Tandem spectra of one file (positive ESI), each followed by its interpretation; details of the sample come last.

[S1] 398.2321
189.0907 : 100 (C12H13O2+)
143.0853 : 89 (C11H11+)
137.0596 : 73 (C8H9O2+)
398.2322 : 29 (precursor)
245.1532 : 19 (C16H21O2+ (loss of C8H11NO2))
209.1321 : 17 (C16H17+ (loss of C8H15NO4))
227.1420 : 15 (C16H19O+ (loss of C8H13NO3))
171.0804 : 12 (C12H11O+)
149.0597 : 11 (C9H9O2+)
145.1011 : 9 (C11H13+)
131.0853 : 7 (C10H11+)
128.0619 : 7
363.1926 : 4
91.0541 : 4
163.0751 : 4
117.0694 : 4
191.1068 : 3
105.0700 : 3
133.0645 : 3
167.0846 : 2
119.0492 : 2
ID: Ion formula C24H32NO4+; adduct and structure open. It comes off at 3.6 min.

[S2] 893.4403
86.0965 : 100 (C5H12N+)
518.2236 : 80
205.0970 : 62 (C11H13N2O2+)
348.1190 : 54
665.2923 : 54
490.2292 : 37
405.1402 : 36
233.0920 : 33 (C12H13N2O3+)
136.0757 : 33 (C8H10NO+)
245.0919 : 28 (C13H13N2O3+)
217.0971 : 27 (C12H13N2O2+)
148.0755 : 26 (C9H10NO+)
120.0806 : 24 (C8H10N+)
257.0917 : 23 (C14H13N2O3+)
116.0705 : 18 (C5H10NO2+)
360.1180 : 18 (C17H18N3O6+)
461.2025 : 16
637.2992 : 13
336.1171 : 13
201.1229 : 13 (C9H17N2O3+)
535.1827 : 12
193.0969 : 12 (C10H13N2O2+)
552.2068 : 10
433.2075 : 9
290.1133 : 9
778.3738 : 8 (C39H52N7O10+ (loss of C5H9NO2))
291.0966 : 7 (C14H15N2O5+)
107.0491 : 7 (C7H7O+)
ID: Likely formula C44H60N8O12 ([M+H]+, ion C44H61N8O12+). It comes off at 3.7 min.

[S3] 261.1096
261.1092 : 100 (precursor)
159.0807 : 43 (C11H11O+ (loss of C2H7NaO3))
197.1326 : 32
243.1376 : 9
222.0217 : 8
169.1009 : 8 (C13H13+ (loss of H5NaO4))
117.0696 : 7 (C9H9+ (loss of C4H9NaO4))
131.0855 : 7 (C10H11+ (loss of C3H7NaO4))
155.0859 : 4 (C12H11+ (loss of CH7NaO4))
79.0547 : 4 (C6H7+ (loss of C7H11NaO4))
141.0697 : 3 (C11H9+ (loss of C2H9NaO4))
ID: Likely formula C13H18O4 ([M+Na]+, ion C13H18NaO4+). Another ion of the same compound would help confirm this. It comes off at 3.7 min.

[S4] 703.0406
325.0670 : 100
128.0527 : 26
172.0425 : 22 (C7H10NO2S+)
190.0317 : 13
146.0268 : 12
289.0089 : 5
247.0900 : 5
334.9901 : 3
333.9891 : 3
290.0110 : 3
326.0704 : 3
206.0302 : 3
100.0214 : 2
248.0935 : 2
ID: Best formula C19H21F3N2O21S as [M+H]+; not identified further. It comes off at 3.8 min.

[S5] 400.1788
134.0269 : 100 (C4H8NO2S+)
102.0549 : 25 (C4H8NO2+)
146.0269 : 22 (C5H8NO2S+)
88.0215 : 18 (C3H6NS+)
88.0393 : 17 (C3H6NO2+)
298.1098 : 12 (C14H20NO4S+ (loss of C5H10O2))
226.1435 : 10 (C12H20NO3+ (loss of C7H10O3S))
400.1790 : 8 (precursor)
227.0736 : 7 (C11H15O3S+ (loss of C8H15NO3))
274.0735 : 6 (C11H16NO5S+ (loss of C8H14O))
330.1366 : 6 (C15H24NO5S+ (loss of C4H6O))
299.0945 : 4
296.1849 : 3
297.1152 : 3
284.1310 : 3
ID: Likely formula C19H29NO6S ([M+H]+, ion C19H30NO6S+). Class: Carboxylic acids and derivatives. It comes off at 3.8 min.

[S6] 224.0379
206.0269 : 100 (C10H8NO2S+ (loss of H2O))
224.0376 : 16 (precursor)
178.0320 : 12 (C9H8NOS+ (loss of CH2O2))
120.0442 : 11 (C7H6NO+ (loss of C3H4O2S))
141.9582 : 3
159.9690 : 3
113.9636 : 2
ID: Likely formula C10H9NO3S ([M+H]+, ion C10H10NO3S+). It comes off at 3.8 min.
Possible structures for C10H9NO3S [M+H]+ (probability): Dihydroaeruginoic acid, O=C(O)C1CSC(c2ccccc2O)=N1 0.13; not listed 0.87

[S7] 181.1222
181.1220 : 100 (precursor)
135.1166 : 19 (C10H15+ (loss of CH2O2))
163.1116 : 17 (C11H15O+ (loss of H2O))
107.0853 : 11 (C8H11+ (loss of C3H6O2))
121.1010 : 6 (C9H13+ (loss of C2H4O2))
95.0854 : 4 (C7H11+ (loss of C4H6O2))
123.0801 : 4 (C8H11O+ (loss of C3H6O))
93.0697 : 4 (C7H9+ (loss of C4H8O2))
145.1010 : 4 (C11H13+ (loss of 2 H2O))
140.0677 : 4
139.0749 : 3 (C8H11O2+ (loss of C3H6))
111.9686 : 2
153.1266 : 1 (C10H17O+ (loss of CO))
81.0699 : 1 (C6H9+ (loss of C5H8O2))
121.0645 : 1
125.0593 : 1 (C7H9O2+ (loss of C4H8))
139.0973 : 1
166.0777 : 1
165.0698 : 1
109.1008 : 1 (C8H13+ (loss of C3H4O2))
79.0542 : 1
140.9695 : 1
ID: Putatively Dihydroactinidiolide (C11H16O2, [M+H]+): CC1(C)CCCC2(C)OC(=O)C=C12 No standard was run, so an isomer is possible. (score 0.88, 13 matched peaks). It comes off at 3.9 min.

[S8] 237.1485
209.1534 : 100 (C13H21O2+ (loss of CO))
237.1483 : 33 (precursor)
153.0909 : 25 (C9H13O2+ (loss of C5H8O))
139.0752 : 21 (C8H11O2+ (loss of C6H10O))
125.0595 : 16 (C7H9O2+ (loss of C7H12O))
85.1013 : 8 (C6H13+ (loss of C8H8O3))
181.1583 : 8 (C12H21O+ (loss of C2O2))
111.0804 : 6 (C7H11O+ (loss of C7H10O2))
155.1065 : 5 (C9H15O2+ (loss of C5H6O))
83.0128 : 4 (C4H3O2+ (loss of C10H18O))
107.0854 : 4 (C8H11+ (loss of C6H10O3))
79.0544 : 4 (C6H7+ (loss of C8H14O3))
93.0698 : 3
81.0700 : 3
83.0493 : 3
97.0647 : 3
95.0853 : 2
121.0645 : 2
125.0960 : 2
ID: Ion formula C14H21O3+; adduct and structure open. It comes off at 3.9 min.

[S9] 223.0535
104.0163 : 100 (C3H6NOS+ (loss of C7H5NO))
223.0535 : 68 (precursor)
120.0443 : 23 (C7H6NO+ (loss of C3H5NOS))
149.0233 : 17
86.0059 : 9 (C3H4NS+ (loss of C7H7NO2))
190.0319 : 4
87.0137 : 4
86.9899 : 3
178.0319 : 2
76.0217 : 2
177.0656 : 2
ID: Likely formula C10H10N2O2S ([M+H]+, ion C10H11N2O2S+). It comes off at 3.9 min.
Possible structures for C10H10N2O2S [M+H]+ (probability): pulicatin G, NC(=O)C1CSC(c2ccccc2O)=N1 0.14; ON=CC1CSC(c2ccccc2O)=N1 (in silico) 0.05; not listed 0.81

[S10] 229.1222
229.1221 : 100 (precursor)
193.1009 : 62 (C15H13+ (loss of 2 H2O))
187.1115 : 44 (C13H15O+ (loss of C2H2O))
211.1115 : 34 (C15H15O+ (loss of H2O))
186.1037 : 27 (C13H14O+•)
157.0647 : 23 (C11H9O+ (loss of C4H8O))
183.1166 : 14 (C14H15+ (loss of CH2O2))
155.0853 : 11 (C12H11+ (loss of C3H6O2))
183.0804 : 10 (C13H11O+ (loss of C2H6O))
182.0724 : 10 (C13H10O+•)
145.0647 : 9 (C10H9O+ (loss of C5H8O))
196.0880 : 9 (C14H12O+•)
169.1011 : 8 (C13H13+ (loss of C2H4O2))
171.0802 : 8 (C12H11O+ (loss of C3H6O))
143.0854 : 8 (C11H11+ (loss of C4H6O2))
141.0696 : 6 (C11H9+ (loss of C4H8O2))
178.0774 : 6 (C14H10+•)
159.0805 : 6 (C11H11O+ (loss of C4H6O))
117.0698 : 4 (C9H9+ (loss of C6H8O2))
129.0698 : 3 (C10H9+ (loss of C5H8O2))
153.0699 : 3 (C12H9+ (loss of C3H8O2))
181.0647 : 3 (C13H9O+ (loss of C2H8O))
181.1008 : 3 (C14H13+ (loss of CH4O2))
169.0646 : 3 (C12H9O+ (loss of C3H8O))
167.0855 : 3 (C13H11+ (loss of C2H6O2))
159.1166 : 3 (C12H15+ (loss of C3H2O2))
168.0930 : 3
131.0854 : 2 (C10H11+ (loss of C5H6O2))
ID: Ion formula C15H17O2+; adduct and structure open. It comes off at 3.9 min.

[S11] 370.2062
134.0269 : 100 (C4H8NO2S+)
267.1407 : 59 (C15H23O2S+ (loss of C4H9NO2))
183.0473 : 53 (C9H11O2S+ (loss of C10H21NO2))
235.1691 : 41 (C15H23O2+ (loss of C4H9NO2S))
370.2039 : 23 (precursor)
88.0392 : 6 (C3H6NO2+)
88.0216 : 6 (C3H6NS+)
182.0394 : 3
319.9063 : 3
104.0925 : 3
189.1622 : 2
ID: Likely formula C19H31NO4S ([M+H]+, ion C19H32NO4S+). It comes off at 3.9 min.

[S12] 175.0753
131.0854 : 100 (C10H11+ (loss of CO2))
91.0542 : 36 (C7H7+ (loss of C4H4O2))
157.0647 : 33 (C11H9O+ (loss of H2O))
129.0697 : 24 (C10H9+ (loss of CH2O2))
175.0751 : 5 (precursor)
116.0619 : 4
128.0618 : 3
ID: Ion formula C11H11O2+; adduct and structure open. It comes off at 4.0 min.

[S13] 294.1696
155.0853 : 100 (C12H11+ (loss of C4H13NO4))
259.1324 : 57 (C16H19O3+ (loss of H2O + NH3))
183.0800 : 43 (C13H11O+ (loss of C3H13NO3))
219.1014 : 40 (C13H15O3+ (loss of C3H9NO))
145.1010 : 38 (C11H13+ (loss of C5H11NO4))
173.0962 : 38 (C12H13O+ (loss of C4H11NO3))
129.0696 : 35 (C10H9+ (loss of C6H15NO4))
165.0698 : 30 (C13H9+ (loss of C3H15NO4))
117.0697 : 28 (C9H9+ (loss of C7H15NO4))
157.1013 : 25 (C12H13+ (loss of C4H11NO4))
253.1412 : 23
175.1114 : 21 (C12H15O+ (loss of C4H9NO3))
277.1422 : 20 (C16H21O4+ (loss of NH3))
215.1068 : 20 (C14H15O2+ (loss of C2H9NO2))
201.0906 : 19 (C13H13O2+ (loss of C3H11NO2))
131.0854 : 17 (C10H11+ (loss of C6H13NO4))
169.1010 : 17 (C13H13+ (loss of C3H11NO4))
197.0957 : 14 (C14H13O+ (loss of C2H11NO3))
141.0695 : 13 (C11H9+ (loss of C5H15NO4))
119.0855 : 12 (C9H11+ (loss of C7H13NO4))
91.0540 : 11 (C7H7+)
237.1116 : 11 (C13H17O4+ (loss of C3H7N))
199.1114 : 11 (C14H15O+ (loss of C2H9NO3))
157.0647 : 11 (C11H9O+ (loss of C5H15NO3))
131.0492 : 11 (C9H7O+ (loss of C7H17NO3))
241.1226 : 11 (C16H17O2+ (loss of 2 H2O + NH3))
201.1276 : 10 (C14H17O+ (loss of C2H7NO3))
135.0439 : 9 (C8H7O2+ (loss of C8H17NO2))
ID: Ion formula C16H24NO4+; adduct and structure open. It comes off at 4.0 min.

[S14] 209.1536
209.1533 : 100 (precursor)
125.0596 : 50 (C7H9O2+ (loss of C6H12))
93.0699 : 39 (C7H9+ (loss of C6H12O2))
111.0804 : 21 (C7H11O+ (loss of C6H10O))
191.1428 : 19 (C13H19O+ (loss of H2O))
107.0854 : 19 (C8H11+ (loss of C5H10O2))
81.0700 : 17 (C6H9+ (loss of C7H12O2))
173.1324 : 14 (C13H17+ (loss of 2 H2O))
135.0802 : 14 (C9H11O+ (loss of C4H10O))
123.0803 : 13 (C8H11O+ (loss of C5H10O))
131.0854 : 11 (C10H11+ (loss of C3H10O2))
79.0544 : 9 (C6H7+ (loss of C7H14O2))
95.0854 : 9 (C7H11+ (loss of C6H10O2))
149.1323 : 8 (C11H17+ (loss of C2H4O2))
121.1010 : 8 (C9H13+ (loss of C4H8O2))
85.1012 : 7 (C6H13+ (loss of C7H8O2))
97.0648 : 7 (C6H9O+ (loss of C7H12O))
149.0961 : 6 (C10H13O+ (loss of C3H8O))
137.0960 : 5 (C9H13O+ (loss of C4H8O))
91.0542 : 5 (C7H7+ (loss of C6H14O2))
145.1011 : 5 (C11H13+ (loss of C2H8O2))
133.1009 : 5 (C10H13+ (loss of C3H8O2))
113.0960 : 5 (C7H13O+ (loss of C6H8O))
147.1166 : 4 (C11H15+ (loss of C2H6O2))
119.0855 : 4 (C9H11+ (loss of C4H10O2))
105.0698 : 4 (C8H9+ (loss of C5H12O2))
83.0856 : 3 (C6H11+ (loss of C7H10O2))
121.0647 : 3 (C8H9O+ (loss of C5H12O))
ID: Ion formula C13H21O2+; adduct and structure open. It comes off at 4.0 min.

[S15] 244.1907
209.1534 : 100 (C13H21O2+ (loss of H2O + NH3))
113.0959 : 24 (C7H13O+ (loss of C6H13NO2))
85.1012 : 18 (C6H13+ (loss of C7H13NO3))
125.0595 : 9 (C7H9O2+ (loss of C6H17NO))
93.0698 : 4 (C7H9+ (loss of C6H17NO3))
191.1429 : 4 (C13H19O+ (loss of 2 H2O + NH3))
111.0803 : 4
173.1324 : 3
95.0854 : 3
107.0854 : 3
81.0700 : 3
227.1640 : 2
123.0802 : 2
ID: Ion formula C13H26NO3+; adduct and structure open. It comes off at 4.0 min.

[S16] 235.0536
235.0533 : 100 (precursor)
120.0442 : 40 (C7H6NO+ (loss of C4H5NOS))
178.0319 : 24 (C9H8NOS+ (loss of C2H3NO))
208.0425 : 19 (C10H10NO2S+ (loss of HCN))
179.0396 : 12 (C9H9NOS+•)
116.0163 : 5 (C4H6NOS+ (loss of C7H5NO))
89.0055 : 2 (C3H5OS+ (loss of C8H6N2O))
172.1118 : 1
190.0321 : 1
218.1172 : 1
ID: Likely formula C11H10N2O2S ([M+H]+, ion C11H11N2O2S+). It comes off at 4.0 min.
Possible structures for C11H10N2O2S [M+H]+ (probability): N#CC(O)C1CSC(c2ccccc2O)=N1 (in silico) 0.17; not listed 0.83

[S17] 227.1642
209.1533 : 100 (C13H21O2+ (loss of H2O))
85.1012 : 94 (C6H13+ (loss of C7H10O3))
113.0959 : 75 (C7H13O+ (loss of C6H10O2))
167.1430 : 44 (C11H19O+ (loss of C2H4O2))
125.0596 : 39 (C7H9O2+ (loss of C6H14O))
93.0699 : 28 (C7H9+ (loss of C6H14O3))
227.1640 : 28 (precursor)
143.0854 : 24 (C11H11+ (loss of C2H12O3))
155.0853 : 24
107.0853 : 21 (C8H11+ (loss of C5H12O3))
111.0803 : 21 (C7H11O+ (loss of C6H12O2))
95.0853 : 19 (C7H11+ (loss of C6H12O3))
191.1427 : 17 (C13H19O+ (loss of 2 H2O))
165.0695 : 15
81.0698 : 14 (C6H9+ (loss of C7H14O3))
135.0802 : 12
173.1323 : 11 (C13H17+ (loss of 3 H2O))
97.0648 : 10 (C6H9O+ (loss of C7H14O2))
131.0850 : 9 (C10H11+ (loss of C3H12O3))
105.0698 : 9 (C8H9+ (loss of C5H14O3))
79.0542 : 8 (C6H7+ (loss of C7H16O3))
123.0803 : 8 (C8H11O+ (loss of C5H12O2))
149.1319 : 8 (C11H17+ (loss of C2H6O3))
133.1010 : 8 (C10H13+ (loss of C3H10O3))
153.0700 : 8
121.1010 : 8 (C9H13+ (loss of C4H10O3))
149.0956 : 7 (C10H13O+ (loss of C3H10O2))
83.0856 : 7 (C6H11+ (loss of C7H12O3))
ID: Ion formula C13H23O3+; adduct and structure open. It comes off at 4.0 min.

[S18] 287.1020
185.0960 : 100 (C13H13O+ (loss of C2H2N2O3))
241.0970 : 73 (C14H13N2O2+ (loss of CH2O2))
120.0807 : 62 (C8H10N+ (loss of C7H5NO4))
213.0910 : 52 (C14H13O2+ (loss of CH2N2O2))
167.0855 : 16 (C13H11+ (loss of C2H4N2O4))
195.0803 : 16 (C14H11O+ (loss of CH4N2O3))
255.1012 : 14
157.0648 : 10 (C11H9O+ (loss of C4H6N2O3))
140.0339 : 9 (C6H6NO3+ (loss of C9H9NO))
143.0854 : 8 (C11H11+ (loss of C4H4N2O4))
157.1013 : 4 (C12H13+ (loss of C3H2N2O4))
287.1006 : 4 (precursor)
209.0962 : 3
181.1016 : 3
129.0694 : 3
129.0546 : 3
223.0871 : 2
ID: Tentative composition C15H15N2O4+. It comes off at 4.0 min.

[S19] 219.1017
145.1010 : 100 (C11H13+ (loss of C2H2O3))
155.0854 : 66 (C12H11+ (loss of CH2O2 + H2O))
135.0439 : 29 (C8H7O2+ (loss of C5H8O))
91.0542 : 26 (C7H7+ (loss of C6H8O3))
165.0698 : 22 (C13H9+ (loss of 3 H2O))
173.0960 : 21 (C12H13O+ (loss of CH2O2))
183.0803 : 19 (C13H11O+ (loss of 2 H2O))
117.0697 : 17 (C9H9+ (loss of C4H6O3))
131.0491 : 12 (C9H7O+ (loss of C4H8O2))
129.0697 : 10 (C10H9+ (loss of C3H6O3))
141.0697 : 8 (C11H9+ (loss of C2H6O3))
219.1017 : 7 (precursor)
131.0853 : 6 (C10H11+ (loss of C3H4O3))
143.0854 : 4 (C11H11+ (loss of C2H4O3))
201.0907 : 4 (C13H13O2+ (loss of H2O))
105.0698 : 4 (C8H9+ (loss of C5H6O3))
153.0697 : 3
157.0650 : 3
85.0285 : 3
149.0597 : 3
145.0650 : 3
103.0542 : 3
ID: Ion formula C13H15O3+; adduct and structure open. It comes off at 4.0 min.

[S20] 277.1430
155.0854 : 100 (C12H11+ (loss of C4H10O4))
145.1010 : 77 (C11H13+ (loss of C5H8O4))
219.1015 : 68 (C13H15O3+ (loss of C3H6O))
183.0803 : 45 (C13H11O+ (loss of C3H10O3))
173.0960 : 40 (C12H13O+ (loss of C4H8O3))
165.0698 : 31 (C13H9+ (loss of C3H12O4))
129.0697 : 27 (C10H9+ (loss of C6H12O4))
91.0542 : 26 (C7H7+ (loss of C9H14O4))
117.0697 : 23 (C9H9+ (loss of C7H12O4))
159.0804 : 22 (C11H11O+ (loss of C5H10O3))
131.0854 : 22 (C10H11+ (loss of C6H10O4))
201.0907 : 19 (C13H13O2+ (loss of C3H8O2))
175.1116 : 17 (C12H15O+ (loss of C4H6O3))
157.1010 : 16 (C12H13+ (loss of C4H8O4))
135.0439 : 15 (C8H7O2+ (loss of C8H14O2))
241.1221 : 14 (C16H17O2+ (loss of 2 H2O))
141.0697 : 14 (C11H9+ (loss of C5H12O4))
157.0647 : 12 (C11H9O+ (loss of C5H12O3))
259.1326 : 11 (C16H19O3+ (loss of H2O))
131.0490 : 11 (C9H7O+ (loss of C7H14O3))
237.1119 : 11 (C13H17O4+ (loss of C3H4))
213.1272 : 10 (C15H17O+ (loss of CH2O2 + H2O))
143.0854 : 9 (C11H11+ (loss of C5H10O4))
195.1167 : 8 (C15H15+ (loss of CH6O4))
169.1011 : 8 (C13H13+ (loss of C3H8O4))
185.1323 : 8 (C14H17+ (loss of C2H4O4))
277.1427 : 7 (precursor)
197.0959 : 7 (C14H13O+ (loss of C2H8O3))
ID: Ion formula C16H21O4+; adduct and structure open. It comes off at 4.0 min.

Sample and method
Sample origin: Pseudomonas
Instrument: Q Exactive
Preparation in this study: Crude Pseudomonas extract fractionated by SPE (20-100%) and numbered chromatographic fractions; LC-MS/MS on a Q Exactive.
This injection: fraction: 6
Title: Fractions Pseudomonas
Tags: Bioactivity guided fractionation
MassIVE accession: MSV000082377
